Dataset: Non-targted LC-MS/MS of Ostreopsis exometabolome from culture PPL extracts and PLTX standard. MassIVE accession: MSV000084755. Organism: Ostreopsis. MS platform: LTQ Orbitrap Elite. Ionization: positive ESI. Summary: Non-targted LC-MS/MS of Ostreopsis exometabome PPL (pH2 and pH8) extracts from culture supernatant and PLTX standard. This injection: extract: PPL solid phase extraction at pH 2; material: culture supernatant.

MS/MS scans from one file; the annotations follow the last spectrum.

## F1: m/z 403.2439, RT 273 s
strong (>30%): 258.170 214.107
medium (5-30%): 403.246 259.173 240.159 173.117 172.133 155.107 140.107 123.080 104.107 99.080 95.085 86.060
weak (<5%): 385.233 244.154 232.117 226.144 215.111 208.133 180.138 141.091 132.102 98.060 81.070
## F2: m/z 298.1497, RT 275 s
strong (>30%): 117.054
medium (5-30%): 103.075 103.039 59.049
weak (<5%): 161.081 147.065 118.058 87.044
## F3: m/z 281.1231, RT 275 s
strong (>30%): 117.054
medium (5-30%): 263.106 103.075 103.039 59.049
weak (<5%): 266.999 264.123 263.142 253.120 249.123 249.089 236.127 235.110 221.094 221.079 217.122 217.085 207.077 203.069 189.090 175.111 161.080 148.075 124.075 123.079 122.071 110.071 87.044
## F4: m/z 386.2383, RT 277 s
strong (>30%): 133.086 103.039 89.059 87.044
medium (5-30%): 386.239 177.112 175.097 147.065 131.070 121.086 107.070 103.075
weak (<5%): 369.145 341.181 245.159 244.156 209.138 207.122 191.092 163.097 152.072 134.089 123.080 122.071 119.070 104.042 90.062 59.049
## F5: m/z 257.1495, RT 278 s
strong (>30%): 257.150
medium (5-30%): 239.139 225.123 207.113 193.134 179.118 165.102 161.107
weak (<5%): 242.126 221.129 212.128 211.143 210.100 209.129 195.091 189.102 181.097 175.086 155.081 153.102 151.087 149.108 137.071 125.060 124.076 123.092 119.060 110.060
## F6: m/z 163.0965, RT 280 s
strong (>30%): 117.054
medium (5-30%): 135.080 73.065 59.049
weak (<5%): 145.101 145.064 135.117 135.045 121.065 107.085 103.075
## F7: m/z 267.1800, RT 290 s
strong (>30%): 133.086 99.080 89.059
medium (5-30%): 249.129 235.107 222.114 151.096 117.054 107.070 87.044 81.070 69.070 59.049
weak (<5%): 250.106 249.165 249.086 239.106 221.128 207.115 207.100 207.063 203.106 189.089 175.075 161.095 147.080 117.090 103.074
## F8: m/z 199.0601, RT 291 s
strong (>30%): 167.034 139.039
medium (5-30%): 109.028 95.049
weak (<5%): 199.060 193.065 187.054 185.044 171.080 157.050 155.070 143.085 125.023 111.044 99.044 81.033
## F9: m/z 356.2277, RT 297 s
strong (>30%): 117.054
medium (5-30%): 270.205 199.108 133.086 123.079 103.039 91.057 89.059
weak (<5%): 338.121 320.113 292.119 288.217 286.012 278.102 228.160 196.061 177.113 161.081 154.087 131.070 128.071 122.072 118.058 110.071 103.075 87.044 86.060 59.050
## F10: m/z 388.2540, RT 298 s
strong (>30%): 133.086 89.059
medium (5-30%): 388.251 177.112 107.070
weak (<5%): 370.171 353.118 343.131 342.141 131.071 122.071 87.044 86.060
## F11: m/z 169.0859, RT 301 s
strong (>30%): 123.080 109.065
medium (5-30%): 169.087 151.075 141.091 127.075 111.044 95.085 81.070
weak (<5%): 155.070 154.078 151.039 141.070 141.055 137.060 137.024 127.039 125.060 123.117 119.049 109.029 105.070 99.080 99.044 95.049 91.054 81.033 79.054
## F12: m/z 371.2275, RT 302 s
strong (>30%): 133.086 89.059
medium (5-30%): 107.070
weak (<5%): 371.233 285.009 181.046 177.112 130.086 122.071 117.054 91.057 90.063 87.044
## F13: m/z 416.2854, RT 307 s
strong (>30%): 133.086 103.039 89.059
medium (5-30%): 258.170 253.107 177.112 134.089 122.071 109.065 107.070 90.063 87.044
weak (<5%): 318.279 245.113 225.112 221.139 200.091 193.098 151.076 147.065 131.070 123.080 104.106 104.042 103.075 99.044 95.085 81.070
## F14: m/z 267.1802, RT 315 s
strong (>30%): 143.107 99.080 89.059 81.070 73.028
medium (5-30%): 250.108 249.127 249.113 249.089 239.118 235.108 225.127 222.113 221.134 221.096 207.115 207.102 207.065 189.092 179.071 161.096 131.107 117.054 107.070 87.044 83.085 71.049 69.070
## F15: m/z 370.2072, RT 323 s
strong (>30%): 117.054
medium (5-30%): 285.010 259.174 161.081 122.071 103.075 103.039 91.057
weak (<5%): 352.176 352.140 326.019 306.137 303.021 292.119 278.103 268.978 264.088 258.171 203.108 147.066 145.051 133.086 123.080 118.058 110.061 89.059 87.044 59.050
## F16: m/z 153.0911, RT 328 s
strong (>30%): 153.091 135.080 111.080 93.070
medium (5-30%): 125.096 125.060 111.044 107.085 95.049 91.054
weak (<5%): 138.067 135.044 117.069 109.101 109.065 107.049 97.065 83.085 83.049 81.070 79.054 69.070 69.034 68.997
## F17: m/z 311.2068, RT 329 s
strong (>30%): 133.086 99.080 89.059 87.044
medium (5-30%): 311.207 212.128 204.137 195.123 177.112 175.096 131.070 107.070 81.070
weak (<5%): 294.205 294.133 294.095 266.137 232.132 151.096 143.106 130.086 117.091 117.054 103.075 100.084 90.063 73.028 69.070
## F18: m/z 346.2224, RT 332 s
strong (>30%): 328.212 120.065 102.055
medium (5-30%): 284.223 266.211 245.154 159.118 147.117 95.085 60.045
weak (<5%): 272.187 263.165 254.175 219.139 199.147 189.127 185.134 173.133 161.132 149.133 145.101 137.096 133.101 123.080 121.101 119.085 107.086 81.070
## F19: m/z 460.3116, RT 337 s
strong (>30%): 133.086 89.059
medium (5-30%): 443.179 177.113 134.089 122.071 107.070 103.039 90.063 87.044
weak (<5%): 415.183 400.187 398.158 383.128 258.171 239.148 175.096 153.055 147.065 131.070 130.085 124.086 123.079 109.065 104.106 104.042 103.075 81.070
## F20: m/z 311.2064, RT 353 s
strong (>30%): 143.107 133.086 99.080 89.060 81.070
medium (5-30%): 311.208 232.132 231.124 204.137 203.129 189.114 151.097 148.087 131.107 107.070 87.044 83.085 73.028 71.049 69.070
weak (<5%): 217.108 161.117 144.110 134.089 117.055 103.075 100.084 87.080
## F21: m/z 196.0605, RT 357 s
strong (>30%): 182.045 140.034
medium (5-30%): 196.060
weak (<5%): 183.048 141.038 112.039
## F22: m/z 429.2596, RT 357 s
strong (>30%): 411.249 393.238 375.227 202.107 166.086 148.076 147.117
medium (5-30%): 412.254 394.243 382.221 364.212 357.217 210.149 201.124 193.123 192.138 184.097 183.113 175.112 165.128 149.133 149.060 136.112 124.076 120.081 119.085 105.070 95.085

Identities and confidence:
F1 (403.2439): Best formula C19H34N2O7 as [M+H]+; not identified further.
Annotated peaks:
  81.070 C6H9+
  86.060 C4H8NO+
  95.085 C7H11+
  99.080 C6H11O+
  104.107 C5H14NO+
  123.080 C8H11O+
  140.107 C8H14NO+
  155.107 C9H15O2+
  172.133 C9H18NO2+
  173.117 C9H17O3+
  214.107 C10H16NO4+
  240.159 C13H22NO3+
  258.170 C13H24NO4+
  403.246 C19H35N2O7+ precursor
F2 (298.1497): Ion formula C11H24NO8+; adduct and structure open. Class: Carboxylic acids and derivatives.
Annotated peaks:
  59.049 C3H7O+
  103.039 C4H7O3+
  103.075 C5H11O2+
  117.054 C5H9O3+
  161.081 C7H13O4+
F3 (281.1231): Ion formula C11H21O8+; adduct and structure open. Another ion of the same compound would help confirm this.
Annotated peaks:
  59.049 C3H7O+
  103.039 C4H7O3+
  103.075 C5H11O2+
  117.054 C5H9O3+
F4 (386.2383): Likely formula C16H32O9 ([M+NH4]+, ion C16H36NO9+). Class: Carboxylic acids and derivatives.
Possible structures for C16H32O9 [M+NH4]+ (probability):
  CCOC(=O)COCCOCCOCCOCCOCCOCCO, p=0.47
  COC(=O)CCOCCOCCOCCOCCOCCOCCO, p=0.04
  OCCOCCOCCOC=COCCOCCOCCOCCO (in silico), p=0.03
  other, p=0.46
Annotated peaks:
  87.044 C4H7O2+
  89.059 C4H9O2+
  103.039 C4H7O3+
  103.075 C5H11O2+
  107.070 C4H11O3+
  121.086 C5H13O3+
  131.070 C6H11O3+
  133.086 C6H13O3+
  147.065 C6H11O4+
  163.097 C7H15O4+
  175.097 C8H15O4+
  177.112 C8H17O4+
  386.239 C16H36NO9+ precursor
F5 (257.1495): Likely formula C12H20N2O4 ([M+H]+, ion C12H21N2O4+).
Annotated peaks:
  110.060 C6H8NO+
  119.060 C7H7N2+
  123.092 C7H11N2+
  124.076 C7H10NO+
  137.071 C7H9N2O+
  151.087 C8H11N2O+
  153.102 C8H13N2O+
  161.107 C10H13N2+ (C2H8O4 lost)
  165.102 C9H13N2O+ (C3H8O3 lost)
  179.118 C10H15N2O+ (C2H6O3 lost)
  181.097 C9H13N2O2+ (C3H8O2 lost)
  189.102 C11H13N2O+ (CH8O3 lost)
  193.134 C11H17N2O+ (CH2O2 + H2O lost)
  207.113 C11H15N2O2+ (CH6O2 lost)
  212.128 C11H18NO3+ (CH3NO lost)
  221.129 C12H17N2O2+ (2 H2O lost)
  225.123 C11H17N2O3+ (CH4O lost)
  239.139 C12H19N2O3+ (H2O lost)
  257.150 C12H21N2O4+ precursor
F6 (163.0965): Likely formula C7H14O4 ([M+H]+, ion C7H15O4+).
Annotated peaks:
  59.049 C3H7O+
  73.065 C4H9O+ (C3H6O3 lost)
  103.075 C5H11O2+ (C2H4O2 lost)
  117.054 C5H9O3+ (C2H6O lost)
F7 (267.1800): Likely formula C12H26O6 ([M+H]+, ion C12H27O6+).
Annotated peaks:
  59.049 C3H7O+
  69.070 C5H9+
  81.070 C6H9+
  87.044 C4H7O2+
  89.059 C4H9O2+
  99.080 C6H11O+
  107.070 C4H11O3+
  117.054 C5H9O3+
  133.086 C6H13O3+
  151.096 C6H15O4+
F8 (199.0601): Likely formula C9H10O5 ([M+H]+, ion C9H11O5+).
Annotated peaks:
  95.049 C6H7O+
  109.028 C6H5O2+ (C3H6O3 lost)
  139.039 C7H7O3+ (C2H4O2 lost)
  157.050 C7H9O4+ (C2H2O lost)
  167.034 C8H7O4+ (CH4O lost)
  199.060 C9H11O5+ precursor
F9 (356.2277): Likely formula C15H30O8 ([M+NH4]+, ion C15H34NO8+). Class: Carboxylic acids and derivatives.
Possible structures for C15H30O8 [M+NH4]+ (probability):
  CCOCCOCCOCCOCCOCCOCC(=O)OC, p=0.44
  CCOC(=O)CCOCCOCCOCCOCCOCCO, p=0.03
  other, p=0.53
Annotated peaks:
  89.059 C4H9O2+
  103.039 C4H7O3+
  103.075 C5H11O2+
  117.054 C5H9O3+
  133.086 C6H13O3+
  161.081 C7H13O4+
F10 (388.2540): Best structure, with high confidence: Octaethylene glycol, OCCOCCOCCOCCOCCOCCOCCOCCO (C16H34O9, [M+NH4]+). Class: Organooxygen compounds.
Possible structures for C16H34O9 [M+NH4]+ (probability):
  Octaethylene glycol, OCCOCCOCCOCCOCCOCCOCCOCCO, p=0.91
  other, p=0.09
Annotated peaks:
  89.059 C4H9O2+
  107.070 C4H11O3+
  133.086 C6H13O3+
  177.112 C8H17O4+
  388.251 C16H38NO9+ precursor
F11 (169.0859): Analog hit: Vanylglycol | COc1cc(C(O)CO)ccc1O | [M+H-H2O]+ | delta +2.0157 | +H2. That gives C9H13O3+. The link is tentative.
Annotated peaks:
  79.054 C6H7+ (C3H6O3 lost)
  81.070 C6H9+ (C3H4O3 lost)
  91.054 C7H7+ (C2H6O3 lost)
  95.049 C6H7O+ (C3H6O2 lost)
  109.065 C7H9O+ (C2H4O2 lost)
  111.044 C6H7O2+ (C3H6O lost)
  123.080 C8H11O+ (CH2O2 lost)
  125.060 C7H9O2+ (C2H4O lost)
  127.075 C7H11O2+ (C2H2O lost)
  137.060 C8H9O2+ (CH4O lost)
  151.075 C9H11O2+ (H2O lost)
  155.070 C8H11O3+ (CH2 lost)
  169.087 C9H13O3+ precursor
F12 (371.2275): Best structure, with high confidence: Octaethylene glycol, OCCOCCOCCOCCOCCOCCOCCOCCO (C16H34O9, [M+H]+). Class: Organooxygen compounds.
Possible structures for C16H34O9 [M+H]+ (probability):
  Octaethylene glycol, OCCOCCOCCOCCOCCOCCOCCOCCO, p=0.92
  other, p=0.08
Annotated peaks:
  87.044 C4H7O2+
  89.059 C4H9O2+
  107.070 C4H11O3+
  133.086 C6H13O3+
F13 (416.2854): Likely formula C18H38O9 ([M+NH4]+, ion C18H42NO9+). Class: Organooxygen compounds.
Annotated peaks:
  87.044 C4H7O2+
  89.059 C4H9O2+
  103.039 C4H7O3+
  103.075 C5H11O2+
  107.070 C4H11O3+
  109.065 C7H9O+
  123.080 C8H11O+
  131.070 C6H11O3+
  133.086 C6H13O3+
  147.065 C6H11O4+
  177.112 C8H17O4+
F14 (267.1802): Likely formula C12H26O6 ([M+H]+, ion C12H27O6+). Class: Organooxygen compounds.
Possible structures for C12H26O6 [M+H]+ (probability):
  CCC(CO)(COCCO)COCCOCCO (in silico), p=0.09
  2-[2,2-bis(2-hydroxyethoxymethyl)butoxy]ethanol, CCC(COCCO)(COCCO)COCCO, p=0.03
  other, p=0.88
Annotated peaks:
  69.070 C5H9+
  71.049 C4H7O+
  73.028 C3H5O2+
  81.070 C6H9+
  83.085 C6H11+
  87.044 C4H7O2+
  89.059 C4H9O2+
  99.080 C6H11O+
  107.070 C4H11O3+
  117.054 C5H9O3+
  131.107 C7H15O2+
  143.107 C8H15O2+
F15 (370.2072): Likely formula C15H28O9 ([M+NH4]+, ion C15H32NO9+). Class: Carboxylic acids and derivatives.
Annotated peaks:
  87.044 C4H7O2+
  89.059 C4H9O2+
  103.039 C4H7O3+
  103.075 C5H11O2+
  117.054 C5H9O3+
  123.080 C8H11O+
  161.081 C7H13O4+
F16 (153.0911): Ion formula C9H13O2+; adduct and structure open.
Annotated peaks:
  91.054 C7H7+ (C2H6O2 lost)
  93.070 C7H9+ (C2H4O2 lost)
  95.049 C6H7O+ (C3H6O lost)
  107.085 C8H11+ (CH2O2 lost)
  111.044 C6H7O2+ (C3H6 lost)
  111.080 C7H11O+ (C2H2O lost)
  125.060 C7H9O2+ (C2H4 lost)
  125.096 C8H13O+ (CO lost)
  135.080 C9H11O+ (H2O lost)
  153.091 C9H13O2+ precursor
F17 (311.2068): Likely formula C14H30O7 ([M+H]+, ion C14H31O7+).
Possible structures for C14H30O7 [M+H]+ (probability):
  CCC(CO)(CO)COCCOCCOCCOCCO, p=0.49
  other, p=0.51
Annotated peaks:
  69.070 C5H9+
  81.070 C6H9+
  87.044 C4H7O2+
  89.059 C4H9O2+
  99.080 C6H11O+
  107.070 C4H11O3+
  117.091 C6H13O2+
  131.070 C6H11O3+
  133.086 C6H13O3+
  177.112 C8H17O4+
  195.123 C8H19O5+
  311.207 C14H31O7+ precursor
F18 (346.2224): Likely formula C17H31NO6 ([M+H]+, ion C17H32NO6+).
Annotated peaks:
  60.045 C2H6NO+
  81.070 C6H9+
  95.085 C7H11+
  102.055 C4H8NO2+
  107.086 C8H11+
  119.085 C9H11+
  120.065 C4H10NO3+
  121.101 C9H13+
  123.080 C8H11O+
  133.101 C10H13+
  137.096 C9H13O+
  145.101 C11H13+
  147.117 C11H15+
  149.133 C11H17+
  159.118 C12H15+
  161.132 C12H17+
  173.133 C13H17+
  189.127 C13H17O+
  199.147 C15H19+
  245.154 C16H21O2+
  254.175 C14H24NO3+ (C3H8O3 lost)
  263.165 C16H23O3+ (CH9NO3 lost)
  266.211 C16H28NO2+ (CH4O4 lost)
  284.223 C16H30NO3+ (CH2O3 lost)
  328.212 C17H30NO5+ (H2O lost)
F19 (460.3116): Likely formula C20H42O10 ([M+NH4]+, ion C20H46NO10+). Class: Organooxygen compounds.
Possible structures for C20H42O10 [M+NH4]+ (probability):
  OCCOCCOCCOCCOCCCCOCCOCCOCCOCCO, p=0.48
  PEG-10EO, CCOCCOCCOCCOCCOCCOCCOCCOCCOCCO, p=0.08
  other, p=0.44
Annotated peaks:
  87.044 C4H7O2+
  89.059 C4H9O2+
  103.039 C4H7O3+
  107.070 C4H11O3+
  131.070 C6H11O3+
  133.086 C6H13O3+
  177.113 C8H17O4+
F20 (311.2064): Likely formula C14H30O7 ([M+H]+, ion C14H31O7+).
Possible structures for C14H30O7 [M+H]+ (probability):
  CCC(CO)(COCCO)COCCOCCOCCO (in silico), p=0.16
  CCC(CO)(CO)COCCOCCOCCOCCO, p=0.07
  other, p=0.77
Annotated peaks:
  69.070 C5H9+
  71.049 C4H7O+
  73.028 C3H5O2+
  81.070 C6H9+
  83.085 C6H11+
  87.044 C4H7O2+
  89.060 C4H9O2+
  99.080 C6H11O+
  103.075 C5H11O2+
  107.070 C4H11O3+
  131.107 C7H15O2+
  133.086 C6H13O3+
  143.107 C8H15O2+
  151.097 C6H15O4+
  161.117 C8H17O3+
  311.208 C14H31O7+ precursor
F21 (196.0605): Likely formula C9H9NO4 ([M+H]+, ion C9H10NO4+). Class: Pyridines and derivatives.
Possible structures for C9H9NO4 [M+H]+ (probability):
  COC(=O)c1cccc(C(=O)OC)n1, p=0.37
  other, p=0.63
Annotated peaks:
  140.034 C6H6NO3+ (C3H4O lost)
  182.045 C8H8NO4+ (CH2 lost)
  196.060 C9H10NO4+ precursor
F22 (429.2596): Likely formula C21H36N2O7 ([M+H]+, ion C21H37N2O7+).
Annotated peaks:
  95.085 C7H11+
  105.070 C8H9+
  119.085 C9H11+
  120.081 C8H10N+
  124.076 C7H10NO+
  136.112 C9H14N+
  147.117 C11H15+
  148.076 C9H10NO+
  149.060 C9H9O2+
  149.133 C11H17+
  165.128 C11H17O+
  166.086 C9H12NO2+
  175.112 C12H15O+
  183.113 C9H15N2O2+
  184.097 C9H14NO3+
  192.138 C12H18NO+
  193.123 C12H17O2+
  201.124 C9H17N2O3+
  202.107 C9H16NO4+
  210.149 C12H20NO2+
  357.217 C21H29N2O3+ (H8O4 lost)
  364.212 C20H30NO5+ (CH7NO2 lost)
  375.227 C21H31N2O4+ (3 H2O lost)
  382.221 C20H32NO6+ (CH5NO lost)
  393.238 C21H33N2O5+ (2 H2O lost)
  411.249 C21H35N2O6+ (H2O lost)
